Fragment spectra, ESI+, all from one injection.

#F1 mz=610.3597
++++ [above 60% of base peak] at m/z 267.1493 [C17H19N2O+]	295.1443 [C18H19N2O2+].
+++ [25-60%] at m/z 120.0808 [C8H10N+]	185.1286 [C9H17N2O2+]	408.2284 [C24H30N3O3+].
++ [5-25%] at m/z 157.1337 [C8H17N2O+]	203.1392 [C9H19N2O3+]	296.1477	321.1599 [C20H21N2O2+]	332.1970 [C18H26N3O3+].
Identity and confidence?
C33H48N5O6+; most likely C33H47N5O6 as [M+H]+. No structure assigned. (p = 1.00). It comes off at 321 s.

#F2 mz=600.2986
++++ [above 60% of base peak] at m/z 260.0877 [C9H14N3O6+]	324.1918 [C16H26N3O4+].
+++ [25-60%] at m/z 173.0555 [C6H9N2O4+]	173.1284 [C8H17N2O2+]	183.1128 [C9H15N2O2+]	190.0822 [C6H12N3O4+]	201.1234 [C9H17N2O3+]	202.0821 [C7H12N3O4+]	277.1143 [C9H17N4O6+]	411.2240.
Annotation?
C25H42N7O10+; most likely C25H41N7O10 as [M+H]+. No structure assigned. (p = 0.99). It comes off at 130 s.

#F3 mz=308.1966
++++ [above 60% of base peak] at m/z 120.0808 [C8H10N+]	308.1970 [C16H26N3O3+ precursor].
+++ [25-60%] at m/z 170.0813 [C8H12NO3+].
++ [5-25%] at m/z 139.1230 [C8H15N2+]	227.1390 [C11H19N2O3+ (loss of C5H7N)].
+ [below 5%] at m/z 114.0913 [C6H12NO+]	121.0841	146.0446	171.0845.
Identity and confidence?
Ion formula C16H26N3O3+; adduct and structure open. (p = 0.92). It comes off at 62 s.

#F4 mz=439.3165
++++ [above 60% of base peak] at m/z 215.1027 [C9H15N2O4+].
+++ [25-60%] at m/z 100.0757 [C5H10NO+].
++ [5-25%] at m/z 115.0753 [C6H11O2+]	123.0804 [C8H11O+]	180.0651 [C9H10NO3+]	197.0922 [C9H13N2O3+]	198.0760 [C9H12NO4+]	308.2946 [C20H38NO+]	403.3201	421.3058 [C24H41N2O4+ (loss of H2O)].
Identity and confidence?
Ion formula probably C24H43N2O5+. (p = 0.53). It comes off at 445 s.

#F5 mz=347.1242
++++ [above 60% of base peak] at m/z 347.1240 [C17H19N2O6+ precursor].
++ [5-25%] at m/z 182.0813 [C9H12NO3+]	268.0969 [C16H14NO3+ (loss of CH5NO3)]	269.0916 [C15H13N2O3+ (loss of C2H6O3)]	284.0918 [C16H14NO4+ (loss of CH5NO2)]	286.1073 [C16H16NO4+ (loss of CH3NO2)]	287.1025 [C15H15N2O4+ (loss of C2H4O2)]	301.1185 [C16H17N2O4+ (loss of CH2O2)]	311.1027 [C17H15N2O4+ (loss of 2 H2O)]	329.1133 [C17H17N2O5+ (loss of H2O)].
Annotation?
C17H19N2O6+; most likely C17H18N2O6 as [M+H]+. No structure assigned. (p = 0.78). It comes off at 138 s.

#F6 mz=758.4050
++++ [above 60% of base peak] at m/z 758.4045 [C38H54F2N7O7+ precursor].
+++ [25-60%] at m/z 129.1022 [C6H13N2O+]	499.2156 [C26H29F2N4O4+]	626.3510	740.3939 [C38H52F2N7O6+ (loss of H2O)]	741.3773 [C38H51F2N6O7+ (loss of NH3)].
++ [5-25%] at m/z 314.0990	382.1363	400.1458	526.1667 [C28H26F2NO7+].
What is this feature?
Best formula C38H53F2N7O7 as [M+H]+; not identified further. It comes off at 120 s.

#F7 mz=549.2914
++++ [above 60% of base peak] at m/z 120.0809 [C8H10N+]	191.1179 [C11H15N2O+].
+++ [25-60%] at m/z 148.0605 [C5H10NO4+]	184.1333 [C10H18NO2+]	219.1130 [C12H15N2O2+]	255.1704 [C13H23N2O3+]	295.1291 [C14H19N2O5+].
++ [5-25%] at m/z 192.1215.
+ [below 5%] at m/z 121.0841	296.1326.
What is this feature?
Ion formula C27H41N4O8+; adduct and structure open. (p = 1.00). It comes off at 286 s.

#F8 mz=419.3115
++++ [above 60% of base peak] at m/z 353.2801 [C20H37N2O3+ (loss of CH6O3)].
+++ [25-60%] at m/z 126.0551 [C6H8NO2+]	144.0656 [C6H10NO3+].
++ [5-25%] at m/z 113.0710 [C5H9N2O+]	137.0710 [C7H9N2O+]	240.2324 [C15H30NO+]	258.2430 [C15H32NO2+]	335.2695 [C20H35N2O2+ (loss of CH8O4)]	336.2540 [C20H34NO3+ (loss of CH9NO3)]	354.2834.
Best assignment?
C21H43N2O6+; most likely C21H42N2O6 as [M+H]+. No structure assigned. (p = 0.96). It comes off at 330 s.

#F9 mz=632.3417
++++ [above 60% of base peak] at m/z 632.3423 [C33H47N5NaO6+ precursor].
+++ [25-60%] at m/z 519.2581 [C27H36N4NaO5+].
++ [5-25%] at m/z 520.2609.
+ [below 5%] at m/z 448.2221	473.2529 [C26H34N4NaO3+].
What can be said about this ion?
C33H47N5NaO6+; most likely C33H47N5O6 as [M+Na]+. No structure assigned. This ion alone may not settle the call. (p = 0.93). It comes off at 316 s.

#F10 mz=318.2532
++++ [above 60% of base peak] at m/z 144.0808 [C10H10N+]	273.1963 [C17H25N2O+ (loss of C2H7N)].
+++ [25-60%] at m/z 161.1074 [C10H13N2+].
++ [5-25%] at m/z 113.0597	145.0841	256.1697	274.1996.
+ [below 5%] at m/z 101.0599	123.0804 [C8H11O+].
Best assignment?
Ion formula probably C19H32N3O+. (p = 0.83). It comes off at 377 s.

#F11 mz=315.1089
++++ [above 60% of base peak] at m/z 315.1089 [C15H15N4O4+ precursor].
+++ [25-60%] at m/z 283.0827 [C14H11N4O3+ (loss of CH4O)].
++ [5-25%] at m/z 258.0875 [C13H12N3O3+ (loss of C2H3NO)]	272.1031 [C14H14N3O3+ (loss of HNCO)].
+ [below 5%] at m/z 159.0918 [C10H11N2+]	184.0869 [C11H10N3+]	214.0975 [C12H12N3O+]	216.1133 [C12H14N3O+ (loss of C3HNO3)]	259.0907	284.0863.
Annotation?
C15H15N4O4+; most likely C15H14N4O4 as [M+H]+. No structure assigned. Class: Pteridines and derivatives. (p = 0.95). It comes off at 187 s.

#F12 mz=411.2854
++++ [above 60% of base peak] at m/z 215.1029 [C9H15N2O4+].
+++ [25-60%] at m/z 100.0757 [C5H10NO+].
++ [5-25%] at m/z 180.0658 [C9H10NO3+]	197.0921 [C9H13N2O3+]	198.0761 [C9H12NO4+]	216.1062	226.2165 [C14H28NO+]	280.2635 [C18H34NO+]	393.2753 [C22H37N2O4+ (loss of H2O)]	411.2857 [C22H39N2O5+ precursor].
What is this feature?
Ion formula probably C22H39N2O5+. (p = 0.84). It comes off at 409 s.

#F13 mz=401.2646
++++ [above 60% of base peak] at m/z 215.1028 [C9H15N2O4+].
+++ [25-60%] at m/z 100.0757 [C5H10NO+]	365.2437 [C20H33N2O4+ (loss of 2 H2O)].
++ [5-25%] at m/z 117.1023 [C5H13N2O+]	180.0656 [C9H10NO3+]	197.0921 [C9H13N2O3+]	198.0760 [C9H12NO4+]	252.2323 [C16H30NO+]	285.2538 [C16H33N2O2+]	383.2542 [C20H35N2O5+ (loss of H2O)].
Which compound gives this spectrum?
C20H37N2O6+; most likely C20H36N2O6 as [M+H]+. No structure assigned. (p = 0.94). It comes off at 353 s.

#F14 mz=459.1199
++++ [above 60% of base peak] at m/z 317.1533 [C14H25N2O4S+].
+++ [25-60%] at m/z 361.1431 [C15H25N2O6S+ (loss of H3PO4)].
++ [5-25%] at m/z 159.0590 [C6H11N2OS+]	184.0969 [C9H14NO3+]	215.0851 [C9H15N2O2S+]	229.1549 [C11H21N2O3+]	230.1586	261.1270 [C11H21N2O3S+]	318.1562.
+ [below 5%] at m/z 211.1078 [C10H15N2O3+].
Annotation?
C15H28N2O10PS+; most likely C15H27N2O10PS as [M+H]+. No structure assigned. Class: Carboxylic acids and derivatives. (p = 0.90). It comes off at 107 s.
Possible structures for C15H27N2O10PS [M+H]+ (probability): CC(C(=O)O)C(=O)SCCNC(=O)CCNC(=O)C(O)C(C)(C)COP(=O)(O)O (0.17); none of these (0.83)

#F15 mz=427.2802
++++ [above 60% of base peak] at m/z 215.1028 [C9H15N2O4+].
+++ [25-60%] at m/z 100.0757 [C5H10NO+].
++ [5-25%] at m/z 117.1022 [C5H13N2O+]	197.0921 [C9H13N2O3+]	198.0762 [C9H12NO4+]	266.2480 [C17H32NO+]	278.2480 [C18H32NO+]	311.2693 [C18H35N2O2+]	391.2595 [C22H35N2O4+ (loss of 2 H2O)]	409.2699 [C22H37N2O5+ (loss of H2O)].
What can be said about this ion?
Ion formula probably C22H39N2O6+. (p = 0.82). It comes off at 382 s.

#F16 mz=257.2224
++++ [above 60% of base peak] at m/z 257.2224 [C14H29N2O2+ precursor].
+++ [25-60%] at m/z 186.1853 [C11H24NO+ (loss of C3H5NO)]	222.1854 [C14H24NO+ (loss of H2O + NH3)]	239.2119 [C14H27N2O+ (loss of H2O)]	240.1959 [C14H26NO2+ (loss of NH3)].
++ [5-25%] at m/z 168.1748 [C11H22N+ (loss of C3H7NO2)]	170.1904 [C11H24N+ (loss of C3H5NO2)]	194.1904 [C13H24N+ (loss of CH5NO2)]	209.2014 [C13H25N2+ (loss of CH4O2)]	210.1853 [C13H24NO+ (loss of CH5NO)].
What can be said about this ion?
Ion formula C14H29N2O2+; adduct and structure open. (p = 0.97). It comes off at 229 s.

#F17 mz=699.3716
++++ [above 60% of base peak] at m/z 120.0808 [C8H10N+]	332.1607 [C17H22N3O4+].
+++ [25-60%] at m/z 233.1650 [C14H21N2O+]	261.1602 [C15H21N2O2+]	267.1494 [C17H19N2O+]	295.1443 [C18H19N2O2+]	350.1716 [C17H24N3O5+].
++ [5-25%] at m/z 185.0922 [C8H13N2O3+]	203.1393 [C9H19N2O3+]	396.1916 [C22H26N3O4+].
Which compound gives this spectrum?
C35H51N6O9+; most likely C35H50N6O9 as [M+H]+. No structure assigned. Class: Carboxylic acids and derivatives. (p = 1.00). It comes off at 267 s.

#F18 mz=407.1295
++++ [above 60% of base peak] at m/z 215.1028 [C9H15N2O4+]	325.1031 [C14H17N2O7+ (loss of CH6O4)]	335.0874 [C15H15N2O7+ (loss of H8O4)].
+++ [25-60%] at m/z 307.0926 [C14H15N2O6+]	317.0770 [C15H13N2O6+ (loss of H10O5)].
++ [5-25%] at m/z 100.0757 [C5H10NO+]	117.1022 [C5H13N2O+]	227.1027 [C10H15N2O4+]	273.1082 [C11H17N2O6+]	371.1087 [C15H19N2O9+ (loss of 2 H2O)].
Best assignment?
C15H23N2O11+; most likely C15H22N2O11 as [M+H]+. No structure assigned. (p = 0.96). It comes off at 37 s.

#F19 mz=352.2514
++++ [above 60% of base peak] at m/z 334.2412 [C17H36NO3S+ (loss of H2O)].
+++ [25-60%] at m/z 124.0064 [C2H6NO3S+].
++ [5-25%] at m/z 109.1012 [C8H13+]	252.2687 [C17H34N+ (loss of H4O4S)]	335.2446	352.2516 [C17H38NO4S+ precursor].
+ [below 5%] at m/z 123.1168.
What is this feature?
C17H38NO4S+; most likely C17H37NO4S as [M+H]+. No structure assigned. Class: Organic sulfonic acids and derivatives. (p = 0.96). It comes off at 407 s.
Possible structures for C17H37NO4S [M+H]+ (probability): Capnine, CC(C)CCCCCCCCCCCC(O)C(N)CS(=O)(=O)O (0.30); CCCCCCCCCCCCCCC(O)C(N)CS(=O)(=O)O (in silico) (0.08); none of these (0.62)

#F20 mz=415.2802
++++ [above 60% of base peak] at m/z 215.1028 [C9H15N2O4+].
+++ [25-60%] at m/z 100.0757 [C5H10NO+].
++ [5-25%] at m/z 117.1023 [C5H13N2O+]	197.0921 [C9H13N2O3+]	198.0761 [C9H12NO4+]	200.2009 [C12H26NO+]	266.2480 [C17H32NO+]	299.2694 [C17H35N2O2+]	379.2594 [C21H35N2O4+ (loss of 2 H2O)]	397.2700 [C21H37N2O5+ (loss of H2O)].
Annotation?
C21H39N2O6+; most likely C21H38N2O6 as [M+H]+. No structure assigned. (p = 0.94). It comes off at 383 s.

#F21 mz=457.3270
++++ [above 60% of base peak] at m/z 215.1028 [C9H15N2O4+].
+++ [25-60%] at m/z 100.0757 [C5H10NO+].
++ [5-25%] at m/z 117.1023 [C5H13N2O+]	197.0921 [C9H13N2O3+]	198.0761 [C9H12NO4+]	242.2480 [C15H32NO+]	308.2949 [C20H38NO+]	341.3165 [C20H41N2O2+]	421.3063 [C24H41N2O4+ (loss of 2 H2O)]	439.3169 [C24H43N2O5+ (loss of H2O)].
Annotation?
C24H45N2O6+; most likely C24H44N2O6 as [M+H]+. No structure assigned. (p = 0.82). It comes off at 444 s.

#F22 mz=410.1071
++++ [above 60% of base peak] at m/z 410.1074 [C17H17N5NaO6+ precursor].
+++ [25-60%] at m/z 290.0649.
++ [5-25%] at m/z 297.1083.
+ [below 5%] at m/z 143.0316 [C4H8NaO4+]	251.1028 [C12H15N2O4+]	276.0494	291.0686	392.0968 [C17H15N5NaO5+ (loss of H2O)].
What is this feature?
C17H17N5NaO6+; most likely C17H17N5O6 as [M+Na]+. No structure assigned. Class: Pteridines and derivatives. (p = 0.93). It comes off at 113 s.
Possible structures for C17H17N5O6 [M+Na]+ (probability): Cc1cc2nc3c(=O)[nH]c(=O)nc-3n(CC(O)C(O)C(O)CO)c2cc1C#N (0.11); none of these (0.89)

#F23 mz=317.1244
++++ [above 60% of base peak] at m/z 299.1140 [C15H15N4O3+ (loss of H2O)].
++ [5-25%] at m/z 274.1186 [C14H16N3O3+ (loss of HNCO)]	285.0983 [C14H13N4O3+ (loss of CH4O)]	300.1174.
+ [below 5%] at m/z 228.1133	317.1258 [C15H17N4O4+ precursor].
Identity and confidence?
C15H17N4O4+; most likely C15H16N4O4 as [M+H]+. No structure assigned. Class: Pteridines and derivatives. (p = 0.95). It comes off at 174 s.

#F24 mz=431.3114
++++ [above 60% of base peak] at m/z 145.0608 [C5H9N2O3+].
+++ [25-60%] at m/z 106.0499 [C3H8NO3+]	280.2637 [C18H34NO+]	298.2742 [C18H36NO2+].
++ [5-25%] at m/z 116.0343 [C4H6NO3+]	163.0714 [C5H11N2O4+]	187.0715 [C7H11N2O4+]	326.2692 [C19H36NO3+]	395.2906 [C22H39N2O4+ (loss of 2 H2O)]	413.3014 [C22H41N2O5+ (loss of H2O)].
What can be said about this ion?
C22H43N2O6+; most likely C22H42N2O6 as [M+H]+. No structure assigned. Class: Carboxylic acids and derivatives. (p = 0.96). It comes off at 441 s.
Possible structures for C22H42N2O6 [M+H]+ (probability): N-3-hydroxy-13-methyl-hexadecanoyl glycyl-serine, CC(C)CCCCCCCCCCCC(O)CC(=O)NCC(=O)NC(CO)C(=O)O (0.30); CCCCCCCCCCCCCCC(O)CC(=O)NCC(=O)NC(CO)C(=O)O (in silico) (0.03); CCCC(C)CCCCCCCCCC(O)CC(=O)NCC(=O)NC(CO)C(=O)O (0.03); none of these (0.64)

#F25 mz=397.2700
++++ [above 60% of base peak] at m/z 215.1028 [C9H15N2O4+].
+++ [25-60%] at m/z 100.0757 [C5H10NO+].
++ [5-25%] at m/z 123.0416	180.0656 [C9H10NO3+]	197.0922 [C9H13N2O3+]	198.0763 [C9H12NO4+]	212.2009 [C13H26NO+]	266.2481 [C17H32NO+]	379.2597 [C21H35N2O4+ (loss of H2O)]	397.2697 [C21H37N2O5+ precursor].
What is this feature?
Ion formula probably C21H37N2O5+. (p = 0.80). It comes off at 383 s.

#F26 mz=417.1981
++++ [above 60% of base peak] at m/z 132.0655 [C5H10NO3+].
+++ [25-60%] at m/z 258.1451 [C11H20N3O4+].
++ [5-25%] at m/z 173.0557 [C6H9N2O4+]	241.1183 [C11H17N2O4+]	242.1129 [C10H16N3O4+]	245.1496 [C11H21N2O4+]	286.1398 [C12H20N3O5+].
+ [below 5%] at m/z 129.1022	133.0689	240.1349 [C11H18N3O3+].
What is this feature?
C17H29N4O8+; most likely C17H28N4O8 as [M+H]+. No structure assigned. (p = 0.99). It comes off at 62 s.
Possible structures for C17H28N4O8 [M+H]+ (probability): CCC(C)C(NC(=O)C(CC(=O)O)NC(=O)CN)C(=O)N1CC(O)CC1C(=O)O (in silico) (0.15); none of these (0.85)

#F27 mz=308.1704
++++ [above 60% of base peak] at m/z 157.0497 [C7H9O4+].
+++ [25-60%] at m/z 196.0946	261.1347.
++ [5-25%] at m/z 143.0339 [C6H7O4+]	154.0839	189.0758 [C8H13O5+]	193.0719	194.0564	203.0913 [C9H15O5+]	262.1379.
Identity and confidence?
C13H26NO7+; most likely C13H22O7 as [M+NH4]+. No structure assigned. (p = 0.92). It comes off at 210 s.

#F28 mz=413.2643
++++ [above 60% of base peak] at m/z 215.1028 [C9H15N2O4+].
+++ [25-60%] at m/z 100.0757 [C5H10NO+].
++ [5-25%] at m/z 117.1023 [C5H13N2O+]	197.0921 [C9H13N2O3+]	198.0760 [C9H12NO4+]	252.2322 [C16H30NO+]	264.2321 [C17H30NO+]	297.2540 [C17H33N2O2+]	377.2439 [C21H33N2O4+ (loss of 2 H2O)]	395.2541 [C21H35N2O5+ (loss of H2O)].
Best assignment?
C21H37N2O6+; most likely C21H36N2O6 as [M+H]+. No structure assigned. (p = 0.80). It comes off at 355 s.

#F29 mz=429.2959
++++ [above 60% of base peak] at m/z 215.1028 [C9H15N2O4+].
+++ [25-60%] at m/z 100.0757 [C5H10NO+].
++ [5-25%] at m/z 117.1022 [C5H13N2O+]	180.0655 [C9H10NO3+]	197.0921 [C9H13N2O3+]	198.0761 [C9H12NO4+]	280.2636 [C18H34NO+]	313.2851 [C18H37N2O2+]	393.2750 [C22H37N2O4+ (loss of 2 H2O)]	411.2855 [C22H39N2O5+ (loss of H2O)].
What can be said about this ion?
C22H41N2O6+; most likely C22H40N2O6 as [M+H]+. No structure assigned. (p = 0.79). It comes off at 413 s.

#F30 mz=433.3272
++++ [above 60% of base peak] at m/z 367.2958 [C21H39N2O3+ (loss of CH6O3)].
+++ [25-60%] at m/z 126.0550 [C6H8NO2+]	144.0657 [C6H10NO3+].
++ [5-25%] at m/z 113.0710 [C5H9N2O+]	123.0805 [C8H11O+]	137.0711 [C7H9N2O+]	254.2480 [C16H32NO+]	272.2584 [C16H34NO2+]	350.2702 [C21H36NO3+ (loss of CH9NO3)]	368.2992.
Which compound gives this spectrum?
C22H45N2O6+; most likely C22H44N2O6 as [M+H]+. No structure assigned. (p = 0.86). It comes off at 356 s.

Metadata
Species: Chryseobacterium sp. OV705
Instrument: Q Exactive
Extract: methanol-water (1:1)
Strain: Chryseobacterium sp. OV705
Material: culture supernatant
Medium: R2A
Method: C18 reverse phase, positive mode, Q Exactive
Dataset: Populus trees 153 microbial isolates
